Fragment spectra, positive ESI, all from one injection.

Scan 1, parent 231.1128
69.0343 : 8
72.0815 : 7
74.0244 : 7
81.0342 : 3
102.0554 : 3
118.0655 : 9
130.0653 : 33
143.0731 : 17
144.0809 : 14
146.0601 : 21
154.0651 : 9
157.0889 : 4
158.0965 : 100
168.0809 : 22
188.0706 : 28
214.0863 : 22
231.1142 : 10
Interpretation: Losses: H3N (ammonia) to 214.0863. Diagnostic: 130.0653 indolylmethyl (quinolinium). Putatively Tetrahydroharman-3-carboxylic acid (C13H14N2O2, [M+H]+): O=C(O)C1Cc2c([nH]c3ccccc23)C(C)N1 Isomers are not excluded. Energy setting: 27.5.

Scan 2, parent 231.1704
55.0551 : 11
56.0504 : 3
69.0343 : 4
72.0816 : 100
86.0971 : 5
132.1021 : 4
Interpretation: Likely formula C11H22N2O3 ([M+H]+, ion C11H23N2O3+). Energy setting: 27.5.
Candidates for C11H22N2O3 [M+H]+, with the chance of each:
- Valylleucine, CC(C)CC(NC(=O)C(N)C(C)C)C(=O)O 0.08
- ValylIsoleucine, CCC(C)C(NC(=O)C(N)C(C)C)C(=O)O 0.05
- something else 0.87

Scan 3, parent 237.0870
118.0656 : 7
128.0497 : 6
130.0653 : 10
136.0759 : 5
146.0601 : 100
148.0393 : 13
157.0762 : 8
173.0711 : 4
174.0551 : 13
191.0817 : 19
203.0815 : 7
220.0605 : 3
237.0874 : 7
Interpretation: Assigned ions: 191.0817 C10H11N2O2+, 146.0601 C9H8NO+. Likely formula C11H12N2O4 ([M+H]+, ion C11H13N2O4+). Energy setting: 27.5.
Candidates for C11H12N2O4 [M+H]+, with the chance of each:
- O=C(O)C1CC2(OO)c3ccccc3NC2N1 0.22
- NC(CC12OOC1Nc1ccccc12)C(=O)O 0.11
- Formylkynurenine, NC(CC(=O)c1ccccc1NC=O)C(=O)O 0.08
- O=C(O)C1CC2c3ccccc3N(O)C2(O)N1 0.07
- 2-amino-3-[(3S)-3-hydroperoxyindol-3-yl]propanoic acid, NC(CC1(OO)C=Nc2ccccc21)C(=O)O 0.06
- something else 0.46

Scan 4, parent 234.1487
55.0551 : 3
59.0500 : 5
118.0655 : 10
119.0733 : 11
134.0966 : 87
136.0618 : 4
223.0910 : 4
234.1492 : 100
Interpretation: Fragments: 134.0966 C9H12N+, 118.0655 C8H8N+, 59.0500 C3H7O+. Composition C14H20NO2+; not identified further. Energy setting: 27.5.

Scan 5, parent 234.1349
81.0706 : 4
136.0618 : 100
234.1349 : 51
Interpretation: Fragment formulas: 136.0618 C5H6N5+, 81.0706 C6H9+. Composition C11H16N5O+; not identified further. Likely class: Imidazopyrimidines. Energy setting: 27.5.

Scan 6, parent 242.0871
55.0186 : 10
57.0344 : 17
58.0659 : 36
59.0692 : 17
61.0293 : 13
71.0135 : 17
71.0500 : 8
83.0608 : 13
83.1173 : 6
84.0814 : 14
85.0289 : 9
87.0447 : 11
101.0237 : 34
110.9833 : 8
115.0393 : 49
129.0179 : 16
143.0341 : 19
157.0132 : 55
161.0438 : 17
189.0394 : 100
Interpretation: Peaks explained: 189.0394 C7H9O6+, 157.0132 C6H5O5+, 143.0341 C6H7O4+, 115.0393 C5H7O3+, 101.0237 C4H5O3+, 57.0344 C3H5O+. Composition C7H16NO8+; not identified further. Energy setting: 27.5.

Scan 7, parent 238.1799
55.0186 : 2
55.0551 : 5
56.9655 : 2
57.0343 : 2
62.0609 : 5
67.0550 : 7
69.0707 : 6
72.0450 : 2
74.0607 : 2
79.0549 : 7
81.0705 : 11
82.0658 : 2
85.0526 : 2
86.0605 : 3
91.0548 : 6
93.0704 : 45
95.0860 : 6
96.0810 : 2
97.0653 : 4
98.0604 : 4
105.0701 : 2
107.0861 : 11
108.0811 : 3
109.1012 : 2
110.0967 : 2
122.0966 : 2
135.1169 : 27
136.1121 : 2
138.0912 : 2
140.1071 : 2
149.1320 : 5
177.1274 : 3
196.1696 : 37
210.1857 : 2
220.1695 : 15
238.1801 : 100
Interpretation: Composition C14H24NO2+; not identified further. Energy setting: 27.5.

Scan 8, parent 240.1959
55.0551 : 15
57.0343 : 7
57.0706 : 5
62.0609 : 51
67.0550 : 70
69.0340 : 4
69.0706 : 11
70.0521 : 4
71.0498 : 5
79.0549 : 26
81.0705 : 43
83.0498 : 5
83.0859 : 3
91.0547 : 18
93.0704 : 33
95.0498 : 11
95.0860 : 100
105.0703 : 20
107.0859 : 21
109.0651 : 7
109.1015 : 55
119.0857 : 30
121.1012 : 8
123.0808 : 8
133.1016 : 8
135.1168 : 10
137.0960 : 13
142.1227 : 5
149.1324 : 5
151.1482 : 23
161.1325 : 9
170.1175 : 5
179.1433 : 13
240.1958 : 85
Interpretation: Peaks explained: 109.1015 C8H13+, 95.0860 C7H11+, 67.0550 C5H7+, 62.0609 C2H8NO+. Level 3: NAE 12:2 | C14H25NO2 | [M+H]+. Energy setting: 27.5.

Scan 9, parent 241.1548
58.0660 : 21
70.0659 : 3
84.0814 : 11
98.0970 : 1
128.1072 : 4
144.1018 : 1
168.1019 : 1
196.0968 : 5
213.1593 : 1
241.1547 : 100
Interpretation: Assigned ions: 196.0968 C10H14NO3+, 128.1072 C7H14NO+, 84.0814 C5H10N+, 58.0660 C3H8N+. Composition C12H21N2O3+; not identified further. Energy setting: 27.5.
Candidates, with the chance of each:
- N,N-dimethyl-prolyl-proline, C[N+]1(C)CCCC1C(=O)N1CCCC1C(=O)O as [M]+ 0.30
- CN(C)CCC=CC(=O)N1CCCC1C(=O)O as [M+H]+ (in silico) 0.03
- something else 0.67

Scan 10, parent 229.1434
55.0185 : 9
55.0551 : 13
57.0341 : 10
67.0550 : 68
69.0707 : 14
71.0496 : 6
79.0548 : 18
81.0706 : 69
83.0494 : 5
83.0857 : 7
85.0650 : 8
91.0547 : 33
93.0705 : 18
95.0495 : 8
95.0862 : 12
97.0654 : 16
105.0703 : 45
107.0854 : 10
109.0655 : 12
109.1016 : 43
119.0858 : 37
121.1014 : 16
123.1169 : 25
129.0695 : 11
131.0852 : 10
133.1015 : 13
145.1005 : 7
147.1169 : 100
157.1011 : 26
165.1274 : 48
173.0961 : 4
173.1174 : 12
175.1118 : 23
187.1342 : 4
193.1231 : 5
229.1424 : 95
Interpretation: Peaks explained: 165.1274 C11H17O+, 147.1169 C11H15+, 109.1016 C8H13+, 105.0703 C8H9+, 81.0706 C6H9+, 67.0550 C5H7+. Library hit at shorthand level: FA 12:2;O2 | C12H20O4 | [M+H]+. Energy setting: 27.5.

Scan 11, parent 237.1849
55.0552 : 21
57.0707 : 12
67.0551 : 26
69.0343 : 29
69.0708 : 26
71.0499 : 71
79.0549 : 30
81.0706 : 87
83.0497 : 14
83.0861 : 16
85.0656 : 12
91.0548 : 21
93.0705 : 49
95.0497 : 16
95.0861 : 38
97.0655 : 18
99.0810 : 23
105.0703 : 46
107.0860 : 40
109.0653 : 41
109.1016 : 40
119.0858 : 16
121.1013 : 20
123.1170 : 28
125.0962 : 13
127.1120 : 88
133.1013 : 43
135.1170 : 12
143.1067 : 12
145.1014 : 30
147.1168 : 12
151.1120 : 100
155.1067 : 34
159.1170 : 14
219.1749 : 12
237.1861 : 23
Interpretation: Main product ions: 151.1120 C10H15O+, 127.1120 C8H15O+. Composition C15H25O2+; not identified further. Energy setting: 27.5.

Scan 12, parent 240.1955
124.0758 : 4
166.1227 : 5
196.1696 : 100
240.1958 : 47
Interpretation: Assigned ions: 196.1696 C12H22NO+, 166.1227 C10H16NO+, 124.0758 C7H10NO+. Composition C14H26NO2+; not identified further. Energy setting: 27.5.

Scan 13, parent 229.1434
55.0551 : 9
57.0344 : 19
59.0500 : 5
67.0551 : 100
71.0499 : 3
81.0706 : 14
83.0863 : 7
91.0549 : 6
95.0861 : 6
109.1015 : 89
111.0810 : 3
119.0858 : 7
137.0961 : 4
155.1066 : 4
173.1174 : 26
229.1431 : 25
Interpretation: Fragment formulas: 173.1174 C9H17O3+, 109.1015 C8H13+, 81.0706 C6H9+, 67.0551 C5H7+, 57.0344 C3H5O+, 55.0551 C4H7+. Likely formula C12H20O4 ([M+H]+, ion C12H21O4+). Energy setting: 27.5.

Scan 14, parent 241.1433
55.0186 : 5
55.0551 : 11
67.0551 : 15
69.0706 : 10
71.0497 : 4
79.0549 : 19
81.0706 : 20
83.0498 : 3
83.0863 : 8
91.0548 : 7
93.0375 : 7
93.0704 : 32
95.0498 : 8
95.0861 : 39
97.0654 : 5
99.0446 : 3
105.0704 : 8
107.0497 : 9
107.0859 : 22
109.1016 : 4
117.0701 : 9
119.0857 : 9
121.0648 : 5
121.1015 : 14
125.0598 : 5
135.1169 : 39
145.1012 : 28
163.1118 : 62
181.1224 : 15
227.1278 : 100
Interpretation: Fragment formulas: 227.1278 C12H19O4+, 163.1118 C11H15O+, 135.1169 C10H15+. Likely formula C13H20O4 ([M+H]+, ion C13H21O4+). Energy setting: 27.5.

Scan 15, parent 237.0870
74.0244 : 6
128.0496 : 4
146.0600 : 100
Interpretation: Assigned ions: 146.0600 C9H8NO+, 74.0244 C2H4NO2+. Composition C11H13N2O4+; not identified further. Energy setting: 27.5.
Candidates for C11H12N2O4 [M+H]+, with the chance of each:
- 3-(3-hydroxy-2-oxo-2,3-dihydro-1H-indol-3-yl)-alanine, NC(CC1(O)C(=O)Nc2ccccc21)C(=O)O 0.34
- O=C(O)C(Cc1c[nH]c2ccc(O)cc12)NO 0.06
- Formylkynurenine, NC(CC(=O)c1ccccc1NC=O)C(=O)O 0.04
- something else 0.56

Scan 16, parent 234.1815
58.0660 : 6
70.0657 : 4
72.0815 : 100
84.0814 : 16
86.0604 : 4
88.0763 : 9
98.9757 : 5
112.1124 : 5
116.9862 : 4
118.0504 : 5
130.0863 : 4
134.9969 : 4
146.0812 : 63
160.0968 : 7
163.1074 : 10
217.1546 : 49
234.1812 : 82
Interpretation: Assigned ions: 217.1546 C10H21N2O3+, 163.1074 C6H15N2O3+, 146.0812 C6H12NO3+, 88.0763 C4H10NO+, 84.0814 C5H10N+, 72.0815 C4H10N+. Likely formula C10H23N3O3 ([M+H]+, ion C10H24N3O3+). Energy setting: 27.5.
Candidates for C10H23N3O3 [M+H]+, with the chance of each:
- NCCCCNCCCNC(=O)C(O)CO (in silico) 0.17
- NCCCNCCCCNC(=O)C(O)CO (in silico) 0.05
- something else 0.78

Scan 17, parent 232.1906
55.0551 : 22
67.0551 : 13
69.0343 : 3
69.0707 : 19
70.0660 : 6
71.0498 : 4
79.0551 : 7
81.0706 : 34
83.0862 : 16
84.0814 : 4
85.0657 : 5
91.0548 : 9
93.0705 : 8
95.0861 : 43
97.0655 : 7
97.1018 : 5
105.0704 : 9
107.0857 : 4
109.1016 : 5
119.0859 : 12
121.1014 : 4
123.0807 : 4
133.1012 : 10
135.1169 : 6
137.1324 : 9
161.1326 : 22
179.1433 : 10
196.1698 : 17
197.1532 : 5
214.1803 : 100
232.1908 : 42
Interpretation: Peaks explained: 214.1803 C12H24NO2+, 95.0861 C7H11+. Composition C12H26NO3+; not identified further. Energy setting: 27.5.

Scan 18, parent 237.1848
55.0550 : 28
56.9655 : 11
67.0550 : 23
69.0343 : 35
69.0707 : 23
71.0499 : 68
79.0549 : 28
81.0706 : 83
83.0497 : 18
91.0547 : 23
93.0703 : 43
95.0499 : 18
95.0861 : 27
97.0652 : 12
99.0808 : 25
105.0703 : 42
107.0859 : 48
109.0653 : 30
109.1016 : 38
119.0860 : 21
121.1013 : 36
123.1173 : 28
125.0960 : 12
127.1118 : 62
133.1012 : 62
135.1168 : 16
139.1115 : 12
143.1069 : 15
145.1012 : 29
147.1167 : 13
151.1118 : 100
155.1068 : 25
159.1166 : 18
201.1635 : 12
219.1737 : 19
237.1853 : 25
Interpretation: Peaks explained: 151.1118 C10H15O+, 81.0706 C6H9+, 71.0499 C4H7O+. Composition C15H25O2+; not identified further. Energy setting: 27.5.

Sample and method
Species named by the depositors: Wisteria sinensis
MS platform: Q Exactive
Title: Reference metabolome of Wisteria sinensis, several tissues, redundant spectra removed
